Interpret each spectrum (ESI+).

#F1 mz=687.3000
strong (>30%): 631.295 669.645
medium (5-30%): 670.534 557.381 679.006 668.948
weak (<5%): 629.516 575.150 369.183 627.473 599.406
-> No annotation. It comes off at 10.3 min.

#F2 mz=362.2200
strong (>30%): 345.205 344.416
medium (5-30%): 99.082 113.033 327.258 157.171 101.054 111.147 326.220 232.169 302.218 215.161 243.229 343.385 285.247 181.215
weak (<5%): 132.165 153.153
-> Unassigned. It comes off at 9.3 min.

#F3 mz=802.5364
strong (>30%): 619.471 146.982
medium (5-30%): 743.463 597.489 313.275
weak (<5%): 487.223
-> Ion C44H78NNaO8P+, likely [M+Na]+ of C44H78NO8P; structure open. It comes off at 17.4 min.
Peaks: 146.982 C2H5NaO4P+ | 313.275 C19H37O3+ | 487.223 C25H37NaO6P+ | 743.463 C41H69NaO8P+ loss of C3H9N

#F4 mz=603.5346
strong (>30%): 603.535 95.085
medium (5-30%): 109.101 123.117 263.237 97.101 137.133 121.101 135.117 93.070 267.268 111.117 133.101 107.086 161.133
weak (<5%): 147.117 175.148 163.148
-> Ion C39H71O4+, likely [M+H-H2O]+ of C39H72O5; structure open. It comes off at 17.1 min.
Peaks: 93.070 C7H9+ | 95.085 C7H11+ | 97.101 C7H13+ | 107.086 C8H11+ | 109.101 C8H13+ | 111.117 C8H15+ | 121.101 C9H13+ | 123.117 C9H15+ | 133.101 C10H13+ | 135.117 C10H15+ | 137.133 C10H17+ | 147.117 C11H15+ | 161.133 C12H17+ | 163.148 C12H19+ | 175.148 C13H19+ | 263.237 C18H31O+ | 267.268 C18H35O+ | 603.535 C39H71O4+ (precursor)

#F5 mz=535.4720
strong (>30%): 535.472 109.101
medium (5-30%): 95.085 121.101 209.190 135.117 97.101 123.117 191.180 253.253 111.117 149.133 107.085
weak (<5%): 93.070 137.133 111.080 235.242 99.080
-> Ion formula C34H63O4+; adduct and structure open. Likely class: Glycerolipids. It comes off at 13.7 min.
Peaks: 93.070 C7H9+ | 95.085 C7H11+ | 97.101 C7H13+ | 99.080 C6H11O+ | 107.085 C8H11+ | 109.101 C8H13+ | 111.080 C7H11O+ | 111.117 C8H15+ | 121.101 C9H13+ | 123.117 C9H15+ | 135.117 C10H15+ | 137.133 C10H17+ | 149.133 C11H17+ | 191.180 C14H23+ | 209.190 C14H25O+ | 235.242 C17H31+ | 253.253 C17H33O+ | 535.472 C34H63O4+ (precursor)

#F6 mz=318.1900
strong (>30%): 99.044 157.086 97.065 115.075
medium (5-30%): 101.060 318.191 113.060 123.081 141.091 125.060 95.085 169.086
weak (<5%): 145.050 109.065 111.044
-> Ion C15H28NO6+, likely [M+NH4]+ of C15H24O6; structure open. It comes off at 9.9 min.
Peaks: 95.085 C7H11+ | 97.065 C6H9O+ | 99.044 C5H7O2+ | 101.060 C5H9O2+ | 109.065 C7H9O+ | 111.044 C6H7O2+ | 113.060 C6H9O2+ | 115.075 C6H11O2+ | 123.081 C8H11O+ | 125.060 C7H9O2+ | 141.091 C8H13O2+ | 145.050 C6H9O4+ | 157.086 C8H13O3+ | 169.086 C9H13O3+ | 318.191 C15H28NO6+ (precursor)

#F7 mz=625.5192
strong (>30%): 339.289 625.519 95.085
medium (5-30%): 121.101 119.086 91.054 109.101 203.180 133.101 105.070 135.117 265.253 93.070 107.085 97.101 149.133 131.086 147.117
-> Ion C41H69O4+, likely [M+H-H2O]+ of C41H70O5; structure open. It comes off at 15.2 min.
Peaks: 91.054 C7H7+ | 93.070 C7H9+ | 95.085 C7H11+ | 97.101 C7H13+ | 105.070 C8H9+ | 107.085 C8H11+ | 109.101 C8H13+ | 119.086 C9H11+ | 121.101 C9H13+ | 131.086 C10H11+ | 133.101 C10H13+ | 135.117 C10H15+ | 147.117 C11H15+ | 149.133 C11H17+ | 203.180 C15H23+ | 265.253 C18H33O+ | 339.289 C21H39O3+ | 625.519 C41H69O4+ (precursor)

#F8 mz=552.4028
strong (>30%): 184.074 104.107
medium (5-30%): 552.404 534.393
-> Lipid: LPC 20:0 (C28H58NO7P, [M+H]+). Branching and the place of the chain on the backbone are not determined. It comes off at 11.1 min.
Peaks: 104.107 C5H14NO+ | 184.074 C5H15NO4P+ | 534.393 C28H57NO6P+ loss of H2O | 552.404 C28H59NO7P+ (precursor)

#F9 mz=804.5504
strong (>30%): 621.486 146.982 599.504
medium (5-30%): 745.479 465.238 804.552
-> Ion C44H80NNaO8P+, likely [M+Na]+ of C44H80NO8P; structure open. It comes off at 17.7 min.
Peaks: 146.982 C2H5NaO4P+ | 745.479 C41H71NaO8P+ loss of C3H9N | 804.552 C44H80NNaO8P+ (precursor)

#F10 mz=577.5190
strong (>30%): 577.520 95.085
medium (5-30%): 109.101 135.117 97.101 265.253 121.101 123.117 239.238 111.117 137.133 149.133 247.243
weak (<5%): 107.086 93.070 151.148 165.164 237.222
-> Ion formula C37H69O4+; adduct and structure open. It comes off at 16.8 min.
Peaks: 93.070 C7H9+ | 95.085 C7H11+ | 97.101 C7H13+ | 107.086 C8H11+ | 109.101 C8H13+ | 111.117 C8H15+ | 121.101 C9H13+ | 123.117 C9H15+ | 135.117 C10H15+ | 137.133 C10H17+ | 149.133 C11H17+ | 151.148 C11H19+ | 165.164 C12H21+ | 237.222 C16H29O+ | 239.238 C16H31O+ | 247.243 C18H31+ | 265.253 C18H33O+ | 577.520 C37H69O4+ (precursor)

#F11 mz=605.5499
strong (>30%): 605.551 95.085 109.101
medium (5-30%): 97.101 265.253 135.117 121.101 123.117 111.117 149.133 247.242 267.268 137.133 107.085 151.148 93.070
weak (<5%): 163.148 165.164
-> Ion C39H73O4+, likely [M+H-H2O]+ of C39H74O5; structure open. Likely class: Glycerolipids. It comes off at 18.6 min.
Peaks: 93.070 C7H9+ | 95.085 C7H11+ | 97.101 C7H13+ | 107.085 C8H11+ | 109.101 C8H13+ | 111.117 C8H15+ | 121.101 C9H13+ | 123.117 C9H15+ | 135.117 C10H15+ | 137.133 C10H17+ | 149.133 C11H17+ | 151.148 C11H19+ | 163.148 C12H19+ | 165.164 C12H21+ | 247.242 C18H31+ | 265.253 C18H33O+ | 267.268 C18H35O+ | 605.551 C39H73O4+ (precursor)

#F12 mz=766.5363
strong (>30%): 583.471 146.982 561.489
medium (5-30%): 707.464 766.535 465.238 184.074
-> Ion C41H78NNaO8P+, likely [M+Na]+ of C41H78NO8P; structure open. It comes off at 17.9 min.
Peaks: 146.982 C2H5NaO4P+ | 465.238 C23H39NaO6P+ | 707.464 C38H69NaO8P+ loss of C3H9N | 766.535 C41H78NNaO8P+ (precursor)

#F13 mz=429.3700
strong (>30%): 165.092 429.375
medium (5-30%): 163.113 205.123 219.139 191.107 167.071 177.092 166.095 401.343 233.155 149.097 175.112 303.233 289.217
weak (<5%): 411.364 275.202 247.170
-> Ion formula C29H49O2+; adduct and structure open. It comes off at 15.9 min.
Peaks: 149.097 C10H13O+ | 163.113 C11H15O+ | 165.092 C10H13O2+ | 175.112 C12H15O+ | 177.092 C11H13O2+ | 191.107 C12H15O2+ | 205.123 C13H17O2+ | 219.139 C14H19O2+ | 233.155 C15H21O2+ | 247.170 C16H23O2+ | 275.202 C18H27O2+ | 289.217 C19H29O2+ | 303.233 C20H31O2+ | 401.343 C27H45O2+ loss of C2H4 | 411.364 C29H47O+ loss of H2O | 429.375 C29H49O2+ (precursor)
Ranked candidates for C29H48O2 [M+H]+: Cc1c(C)c2c(c(C)c1O)C=CC(C)(CCCC(C)CCCC(C)CCCC(C)C)O2 27% | C=C(C)C(CCC(C)CCCC(C)C)CCC1(C)CCc2c(C)c(O)c(C)c(C)c2O1 4% | something else 69%

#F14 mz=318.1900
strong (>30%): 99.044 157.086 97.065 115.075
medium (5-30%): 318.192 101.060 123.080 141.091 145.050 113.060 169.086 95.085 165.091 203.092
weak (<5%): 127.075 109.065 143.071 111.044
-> Ion C15H28NO6+, likely [M+NH4]+ of C15H24O6; structure open. It comes off at 12.4 min.
Peaks: 95.085 C7H11+ | 97.065 C6H9O+ | 99.044 C5H7O2+ | 101.060 C5H9O2+ | 109.065 C7H9O+ | 111.044 C6H7O2+ | 113.060 C6H9O2+ | 115.075 C6H11O2+ | 123.080 C8H11O+ | 127.075 C7H11O2+ | 141.091 C8H13O2+ | 143.071 C7H11O3+ | 145.050 C6H9O4+ | 157.086 C8H13O3+ | 165.091 C10H13O2+ | 169.086 C9H13O3+ | 203.092 C9H15O5+ | 318.192 C15H28NO6+ (precursor)

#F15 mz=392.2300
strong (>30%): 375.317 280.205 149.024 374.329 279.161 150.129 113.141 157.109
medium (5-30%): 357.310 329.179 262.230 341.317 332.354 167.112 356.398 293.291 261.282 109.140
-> No confident match or formula. It comes off at 11.0 min.

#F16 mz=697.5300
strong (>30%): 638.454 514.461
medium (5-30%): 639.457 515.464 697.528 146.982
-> Ion C37H75N2NaO6P+, likely [M+Na]+ of C37H75N2O6P; structure open. It comes off at 15.9 min.
Peaks: 146.982 C2H5NaO4P+ | 638.454 C34H66NNaO6P+ loss of C3H9N | 697.528 C37H75N2NaO6P+ (precursor)

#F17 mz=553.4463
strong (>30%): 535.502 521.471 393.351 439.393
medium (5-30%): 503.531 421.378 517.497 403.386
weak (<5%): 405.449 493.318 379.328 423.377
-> Unknown. It comes off at 9.8 min.

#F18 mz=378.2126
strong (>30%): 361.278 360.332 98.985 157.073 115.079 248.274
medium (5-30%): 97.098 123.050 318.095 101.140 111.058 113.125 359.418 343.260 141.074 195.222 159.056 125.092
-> No confident match or formula. It comes off at 11.4 min.

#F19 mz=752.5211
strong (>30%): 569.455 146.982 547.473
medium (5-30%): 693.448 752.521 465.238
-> Ion C40H76NNaO8P+, likely [M+Na]+ of C40H76NO8P; structure open. Likely class: Glycerophospholipids. It comes off at 16.9 min.
Peaks: 146.982 C2H5NaO4P+ | 465.238 C23H39NaO6P+ | 693.448 C37H67NaO8P+ loss of C3H9N | 752.521 C40H76NNaO8P+ (precursor)

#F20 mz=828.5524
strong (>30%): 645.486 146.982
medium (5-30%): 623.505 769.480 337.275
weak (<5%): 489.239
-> Ion C46H80NNaO8P+, likely [M+Na]+ of C46H80NO8P; structure open. It comes off at 17.4 min.
Peaks: 146.982 C2H5NaO4P+ | 337.275 C21H37O3+ | 769.480 C43H71NaO8P+ loss of C3H9N

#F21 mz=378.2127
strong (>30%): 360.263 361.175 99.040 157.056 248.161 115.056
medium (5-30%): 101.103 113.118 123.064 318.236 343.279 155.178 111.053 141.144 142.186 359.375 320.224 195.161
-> No annotation. It comes off at 13.9 min.

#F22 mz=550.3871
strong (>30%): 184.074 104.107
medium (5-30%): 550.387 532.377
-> Fragments are those of a lysophosphatidylcholine. Mass fits LPC 20:1, C28H56NO7P, as [M+H]+. The chain is known only by its carbons and double bonds. It comes off at 9.3 min.
Peaks: 104.107 C5H14NO+ | 184.074 C5H15NO4P+ | 532.377 C28H55NO6P+ loss of H2O | 550.387 C28H57NO7P+ (precursor)

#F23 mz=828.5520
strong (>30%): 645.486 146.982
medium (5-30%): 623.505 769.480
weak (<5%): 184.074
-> Ion C46H80NNaO8P+, likely [M+Na]+ of C46H80NO8P; structure open. Likely class: Glycerophospholipids. It comes off at 18.2 min.
Peaks: 146.982 C2H5NaO4P+ | 769.480 C43H71NaO8P+ loss of C3H9N

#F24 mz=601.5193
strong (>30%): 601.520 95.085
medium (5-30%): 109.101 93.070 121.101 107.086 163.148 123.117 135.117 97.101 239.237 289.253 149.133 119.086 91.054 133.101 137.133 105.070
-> Ion C39H69O4+, likely [M+H-H2O]+ of C39H70O5; structure open. It comes off at 15.8 min.
Peaks: 91.054 C7H7+ | 93.070 C7H9+ | 95.085 C7H11+ | 97.101 C7H13+ | 105.070 C8H9+ | 107.086 C8H11+ | 109.101 C8H13+ | 119.086 C9H11+ | 121.101 C9H13+ | 123.117 C9H15+ | 133.101 C10H13+ | 135.117 C10H15+ | 137.133 C10H17+ | 149.133 C11H17+ | 163.148 C12H19+ | 239.237 C16H31O+ | 289.253 C20H33O+ | 601.520 C39H69O4+ (precursor)

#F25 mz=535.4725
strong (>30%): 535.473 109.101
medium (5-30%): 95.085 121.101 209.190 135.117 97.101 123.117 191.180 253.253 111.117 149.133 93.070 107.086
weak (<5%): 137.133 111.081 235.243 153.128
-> Ion formula C34H63O4+; adduct and structure open. It comes off at 18.0 min.
Peaks: 93.070 C7H9+ | 95.085 C7H11+ | 97.101 C7H13+ | 107.086 C8H11+ | 109.101 C8H13+ | 111.081 C7H11O+ | 111.117 C8H15+ | 121.101 C9H13+ | 123.117 C9H15+ | 135.117 C10H15+ | 137.133 C10H17+ | 149.133 C11H17+ | 153.128 C10H17O+ | 191.180 C14H23+ | 209.190 C14H25O+ | 235.243 C17H31+ | 253.253 C17H33O+ | 535.473 C34H63O4+ (precursor)

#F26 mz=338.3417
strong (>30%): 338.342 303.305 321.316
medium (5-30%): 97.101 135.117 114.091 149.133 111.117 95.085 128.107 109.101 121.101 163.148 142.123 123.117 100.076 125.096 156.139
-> Ion C22H44NO+, likely [M+H]+ of C22H43NO; structure open. It comes off at 13.9 min.
Peaks: 95.085 C7H11+ | 97.101 C7H13+ | 100.076 C5H10NO+ | 109.101 C8H13+ | 111.117 C8H15+ | 114.091 C6H12NO+ | 121.101 C9H13+ | 123.117 C9H15+ | 125.096 C8H13O+ | 128.107 C7H14NO+ | 135.117 C10H15+ | 142.123 C8H16NO+ | 149.133 C11H17+ | 156.139 C9H18NO+ | 163.148 C12H19+ | 303.305 C22H39+ loss of H2O + NH3 | 321.316 C22H41O+ loss of NH3 | 338.342 C22H44NO+ (precursor)

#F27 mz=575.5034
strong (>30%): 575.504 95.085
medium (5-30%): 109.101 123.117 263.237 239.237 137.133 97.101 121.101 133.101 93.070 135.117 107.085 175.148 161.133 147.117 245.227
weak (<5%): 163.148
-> Ion formula C37H67O4+; adduct and structure open. It comes off at 15.1 min.
Peaks: 93.070 C7H9+ | 95.085 C7H11+ | 97.101 C7H13+ | 107.085 C8H11+ | 109.101 C8H13+ | 121.101 C9H13+ | 123.117 C9H15+ | 133.101 C10H13+ | 135.117 C10H15+ | 137.133 C10H17+ | 147.117 C11H15+ | 161.133 C12H17+ | 163.148 C12H19+ | 175.148 C13H19+ | 239.237 C16H31O+ | 245.227 C18H29+ | 263.237 C18H31O+ | 575.504 C37H67O4+ (precursor)

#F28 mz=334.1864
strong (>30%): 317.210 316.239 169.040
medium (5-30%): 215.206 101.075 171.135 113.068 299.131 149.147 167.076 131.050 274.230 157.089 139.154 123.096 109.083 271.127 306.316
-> Unassigned. It comes off at 9.6 min.

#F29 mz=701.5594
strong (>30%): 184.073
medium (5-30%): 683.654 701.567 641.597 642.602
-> Fragments are those of a sphingomyelin. Mass fits SM 34:2;O2, C39H77N2O6P, as [M+H]+. Only the total of carbons and double bonds is known. It comes off at 16.8 min.
Peaks: 184.073 C5H15NO4P+ | 701.567 C39H78N2O6P+ (precursor)

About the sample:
Sample origin: Homo sapiens
Acquired on: LTQ Velos ETD
Sample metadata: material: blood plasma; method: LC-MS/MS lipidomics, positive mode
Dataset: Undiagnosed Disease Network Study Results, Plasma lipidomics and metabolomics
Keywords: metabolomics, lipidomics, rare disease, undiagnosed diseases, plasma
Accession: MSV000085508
